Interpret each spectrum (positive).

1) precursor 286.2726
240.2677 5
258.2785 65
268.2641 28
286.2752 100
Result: Tentative composition C17H36NO2+. Eluted at 118 s.
Peak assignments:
  286.2752 = C17H36NO2+ (precursor)
  268.2641 = C17H34NO+ (H2O lost)
  258.2785 = C16H36NO+ (CO lost)
  240.2677 = C16H34N+ (CH2O2 lost)

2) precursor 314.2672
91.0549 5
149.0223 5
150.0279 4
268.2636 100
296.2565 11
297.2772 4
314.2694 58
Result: C18H36NO3+; most likely C18H35NO3 as [M+H]+. No structure assigned. Eluted at 126 s.
Peak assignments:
  314.2694 = C18H36NO3+ (precursor)
  296.2565 = C18H34NO2+ (H2O lost)
  268.2636 = C17H34NO+ (CH2O2 lost)
  91.0549 = C7H7+

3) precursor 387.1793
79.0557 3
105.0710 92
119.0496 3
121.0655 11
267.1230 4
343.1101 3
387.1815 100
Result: C22H27O6+; most likely C22H26O6 as [M+H]+. No structure assigned. Eluted at 28 s.
Structure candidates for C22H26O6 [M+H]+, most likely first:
  Cc1ccc(C2OC3COC(c4ccc(C)cc4)OC3C(C(O)CO)O2)cc1, p=51%
  Cc1ccc(C2OCC(C3OC(c4ccc(C)cc4)OC3C(O)CO)O2)cc1, p=5%
  Cc1ccc(C2OCC(C(O)C(O)C3COC(c4ccc(C)cc4)O3)O2)cc1, p=4%
  other, p=40%
Peak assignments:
  387.1815 = C22H27O6+ (precursor)
  267.1230 = C14H19O5+ (C8H8O lost)
  121.0655 = C8H9O+
  105.0710 = C8H9+

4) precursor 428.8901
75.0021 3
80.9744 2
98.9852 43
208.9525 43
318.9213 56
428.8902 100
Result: The ion is C9H16Cl6O4P+. Eluted at 52 s.
Peak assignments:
  428.8902 = C9H16Cl6O4P+ (precursor)
  208.9525 = C3H8Cl2O4P+

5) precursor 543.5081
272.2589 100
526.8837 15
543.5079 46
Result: The ion is C32H67N2O4+. Eluted at 57 s.
Peak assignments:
  543.5079 = C32H67N2O4+ (precursor)
  272.2589 = C16H34NO2+

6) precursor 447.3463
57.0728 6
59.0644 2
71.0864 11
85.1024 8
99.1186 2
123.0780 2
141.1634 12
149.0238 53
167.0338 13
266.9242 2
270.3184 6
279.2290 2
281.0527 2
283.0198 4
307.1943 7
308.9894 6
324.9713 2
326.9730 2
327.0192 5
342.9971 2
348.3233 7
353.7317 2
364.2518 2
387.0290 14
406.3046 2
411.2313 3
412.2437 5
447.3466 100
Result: C28H47O4+; most likely C28H46O4 as [M+H]+. No structure assigned. Likely class: Benzene and substituted derivatives. Eluted at 319 s.
Peak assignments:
  447.3466 = C28H47O4+ (precursor)
  167.0338 = C8H7O4+
  149.0238 = C8H5O3+
  141.1634 = C10H21+
  85.1024 = C6H13+
  71.0864 = C5H11+

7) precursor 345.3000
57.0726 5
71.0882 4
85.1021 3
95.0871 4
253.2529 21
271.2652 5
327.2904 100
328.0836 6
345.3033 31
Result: The ion is C20H41O4+. Eluted at 189 s.
Peak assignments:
  345.3033 = C20H41O4+ (precursor)
  327.2904 = C20H39O3+ (H2O lost)
  271.2652 = C17H35O2+ (C3H6O2 lost)
  253.2529 = C17H33O+ (C3H8O3 lost)
  95.0871 = C7H11+

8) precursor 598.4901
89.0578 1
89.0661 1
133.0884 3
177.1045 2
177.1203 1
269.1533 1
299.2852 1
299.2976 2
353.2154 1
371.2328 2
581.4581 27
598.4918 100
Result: C31H68NO9+; most likely C31H64O9 as [M+NH4]+. No structure assigned. Eluted at 175 s.
Structure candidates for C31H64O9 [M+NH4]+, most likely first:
  CCCCCCCCCCCCCCCOCCOCCOCCOCCOCCOCCOCCOCCO, p=49%
  CC(C)CCCC(C)CCCC(C)CCOCCOCCOCCOCCOCCOCCOCCOCCO, p=5%
  other, p=46%
Peak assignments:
  598.4918 = C31H68NO9+ (precursor)
  581.4581 = C31H65O9+ (NH3 lost)
  299.2976 = C19H39O2+

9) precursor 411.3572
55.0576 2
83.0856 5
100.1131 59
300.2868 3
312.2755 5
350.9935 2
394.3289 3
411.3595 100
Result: The ion is C24H47N2O3+. Eluted at 103 s.
Peak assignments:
  411.3595 = C24H47N2O3+ (precursor)
  394.3289 = C24H44NO3+ (NH3 lost)
  100.1131 = C6H14N+
  83.0856 = C6H11+

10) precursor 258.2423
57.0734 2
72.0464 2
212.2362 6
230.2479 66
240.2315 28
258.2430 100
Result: The ion is C15H32NO2+. Eluted at 71 s.
Peak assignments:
  258.2430 = C15H32NO2+ (precursor)
  240.2315 = C15H30NO+ (H2O lost)
  230.2479 = C14H32NO+ (CO lost)
  212.2362 = C14H30N+ (CH2O2 lost)

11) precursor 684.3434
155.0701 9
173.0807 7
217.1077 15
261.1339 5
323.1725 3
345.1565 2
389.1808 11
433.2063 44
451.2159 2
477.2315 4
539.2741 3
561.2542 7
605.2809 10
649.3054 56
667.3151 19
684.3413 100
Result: C30H54NO16+; most likely C30H50O16 as [M+NH4]+. No structure assigned. Eluted at 21 s.
Structure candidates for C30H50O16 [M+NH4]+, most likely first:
  O=C(O)CCCCC(=O)OCCOCCOC(=O)CCCCC(=O)OCCOCCOC(=O)CCCCC(=O)OCCOCCO (in silico), p=20%
  other, p=80%
Peak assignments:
  684.3413 = C30H54NO16+ (precursor)
  667.3151 = C30H51O16+ (NH3 lost)
  649.3054 = C30H49O15+ (H2O + NH3 lost)
  605.2809 = C28H45O14+ (C2H9NO2 lost)
  539.2741 = C24H43O13+ (C6H11NO3 lost)
  477.2315 = C22H37O11+
  451.2159 = C20H35O11+
  433.2063 = C20H33O10+
  389.1808 = C18H29O9+
  323.1725 = C14H27O8+
  261.1339 = C12H21O6+
  217.1077 = C10H17O5+
  173.0807 = C8H13O4+
  155.0701 = C8H11O3+

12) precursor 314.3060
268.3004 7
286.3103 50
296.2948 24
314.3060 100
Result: C19H40NO2+; most likely C19H39NO2 as [M+H]+. No structure assigned. Eluted at 172 s.
Peak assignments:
  314.3060 = C19H40NO2+ (precursor)
  296.2948 = C19H38NO+ (H2O lost)
  286.3103 = C18H40NO+ (CO lost)
  268.3004 = C18H38N+ (CH2O2 lost)

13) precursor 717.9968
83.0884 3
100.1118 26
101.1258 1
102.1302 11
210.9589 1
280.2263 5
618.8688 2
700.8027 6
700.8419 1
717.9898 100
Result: Unknown. Eluted at 73 s.

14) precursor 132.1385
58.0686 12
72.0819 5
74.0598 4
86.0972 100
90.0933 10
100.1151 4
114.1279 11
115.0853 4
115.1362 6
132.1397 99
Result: C7H18NO+; most likely C7H17NO as [M+H]+. No structure assigned. Eluted at 140 s.
Peak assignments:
  132.1397 = C7H18NO+ (precursor)
  114.1279 = C7H16N+ (H2O lost)
  86.0972 = C5H12N+ (C2H6O lost)
  72.0819 = C4H10N+ (C3H8O lost)

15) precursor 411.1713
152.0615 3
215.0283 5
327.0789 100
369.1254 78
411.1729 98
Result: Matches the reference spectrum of Bis(2-isopropylphenyl) phenyl phosphate. Formula C24H27O4P, ion [M+H]+, structure CC(C)c1ccccc1OP(=O)(Oc1ccccc1)Oc1ccccc1C(C)C. Eluted at 137 s.
Peak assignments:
  411.1729 = C24H28O4P+ (precursor)
  369.1254 = C21H22O4P+ (C3H6 lost)
  327.0789 = C18H16O4P+ (C6H12 lost)

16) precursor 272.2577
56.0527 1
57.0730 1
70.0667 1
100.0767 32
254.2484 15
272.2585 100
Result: The ion is C16H34NO2+. Eluted at 66 s.
Peak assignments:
  272.2585 = C16H34NO2+ (precursor)
  254.2484 = C16H32NO+ (H2O lost)
  100.0767 = C5H10NO+ (C11H24O lost)

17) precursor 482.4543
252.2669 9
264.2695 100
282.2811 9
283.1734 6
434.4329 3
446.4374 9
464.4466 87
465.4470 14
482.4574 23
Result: [M+H]+ of Cer 18:1;O2/12:0, C30H59NO3 (rule-based lipid annotation). Eluted at 328 s.
Peak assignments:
  482.4574 = C30H60NO3+ (precursor)
  464.4466 = C30H58NO2+ (H2O lost)
  446.4374 = C30H56NO+ (2 H2O lost)
  282.2811 = C18H36NO+
  264.2695 = C18H34N+
  252.2669 = C17H34N+

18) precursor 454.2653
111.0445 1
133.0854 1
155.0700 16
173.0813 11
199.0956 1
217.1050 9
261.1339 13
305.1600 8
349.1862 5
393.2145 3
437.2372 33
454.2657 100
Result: C20H40NO10+; most likely C20H36O10 as [M+NH4]+. No structure assigned. Eluted at 26 s.
Structure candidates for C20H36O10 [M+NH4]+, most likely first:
  O=C1CCCCC(=O)OCCOCCOCCOCCOCCOCCOCCO1 (in silico), p=15%
  other, p=85%
Peak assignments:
  454.2657 = C20H40NO10+ (precursor)
  437.2372 = C20H37O10+ (NH3 lost)
  393.2145 = C18H33O9+ (C2H7NO lost)
  349.1862 = C16H29O8+ (C4H11NO2 lost)
  305.1600 = C14H25O7+ (C6H15NO3 lost)
  261.1339 = C12H21O6+ (C8H19NO4 lost)
  173.0813 = C8H13O4+
  155.0700 = C8H11O3+

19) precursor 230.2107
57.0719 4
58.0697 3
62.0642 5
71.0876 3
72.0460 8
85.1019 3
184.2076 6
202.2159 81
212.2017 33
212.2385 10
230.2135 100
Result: C13H28NO2+; most likely C13H27NO2 as [M+H]+. No structure assigned. Eluted at 48 s.
Peak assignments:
  230.2135 = C13H28NO2+ (precursor)
  212.2017 = C13H26NO+ (H2O lost)
  202.2159 = C12H28NO+ (CO lost)
  184.2076 = C12H26N+ (CH2O2 lost)
  85.1019 = C6H13+ (C7H15NO2 lost)
  72.0460 = C3H6NO+ (C10H22O lost)

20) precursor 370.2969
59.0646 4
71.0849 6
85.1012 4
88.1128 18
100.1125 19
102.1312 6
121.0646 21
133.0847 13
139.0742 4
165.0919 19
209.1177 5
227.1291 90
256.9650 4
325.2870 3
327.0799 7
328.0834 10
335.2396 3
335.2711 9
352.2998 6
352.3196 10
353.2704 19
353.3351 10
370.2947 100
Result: The ion is C21H40NO4+. Eluted at 93 s.
Peak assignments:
  370.2947 = C21H40NO4+ (precursor)
  353.2704 = C21H37O4+ (NH3 lost)
  227.1291 = C12H19O4+ (C9H21N lost)
  165.0919 = C10H13O2+
  139.0742 = C8H11O2+
  121.0646 = C8H9O+
  85.1012 = C6H13+
  71.0849 = C5H11+

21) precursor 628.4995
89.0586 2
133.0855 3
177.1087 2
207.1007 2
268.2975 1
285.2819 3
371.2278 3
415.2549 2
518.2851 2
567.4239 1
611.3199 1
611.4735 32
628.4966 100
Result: C32H70NO10+; most likely C32H66O10 as [M+NH4]+. No structure assigned. Eluted at 142 s.
Structure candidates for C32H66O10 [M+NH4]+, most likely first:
  CCCCCCCCCCCCCCOCCOCCOCCOCCOCCOCCOCCOCCOCCO, p=46%
  other, p=54%
Peak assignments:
  628.4966 = C32H70NO10+ (precursor)
  611.4735 = C32H67O10+ (NH3 lost)
  415.2549 = C18H39O10+
  371.2278 = C16H35O9+
  285.2819 = C18H37O2+
  268.2975 = C18H38N+
  207.1007 = C12H15O3+
  133.0855 = C6H13O3+
  89.0586 = C4H9O2+

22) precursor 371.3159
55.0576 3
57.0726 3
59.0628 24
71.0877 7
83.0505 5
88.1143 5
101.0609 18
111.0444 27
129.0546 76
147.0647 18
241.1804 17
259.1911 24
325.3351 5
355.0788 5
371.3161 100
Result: Putatively Di(2-ethylhexyl) adipate (C22H42O4, [M+H]+): CCCCC(CC)COC(=O)CCCCC(=O)OCC(CC)CCCC. Eluted at 250 s.
Peak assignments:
  371.3161 = C22H43O4+ (precursor)
  259.1911 = C14H27O4+ from *OC(=O)CCCCC(=O)OCC(CC)CCCC
  241.1804 = C14H25O3+ from *C(=O)CCCCC(=O)OCC(CC)CCCC
  147.0647 = C6H11O4+
  129.0546 = C6H9O3+
  111.0444 = C6H7O2+
  101.0609 = C5H9O2+
  83.0505 = C5H7O+

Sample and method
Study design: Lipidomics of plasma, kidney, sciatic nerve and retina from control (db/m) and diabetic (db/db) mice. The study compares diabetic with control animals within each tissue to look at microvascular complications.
Sample: run type: standard; material: lipid standards
Title: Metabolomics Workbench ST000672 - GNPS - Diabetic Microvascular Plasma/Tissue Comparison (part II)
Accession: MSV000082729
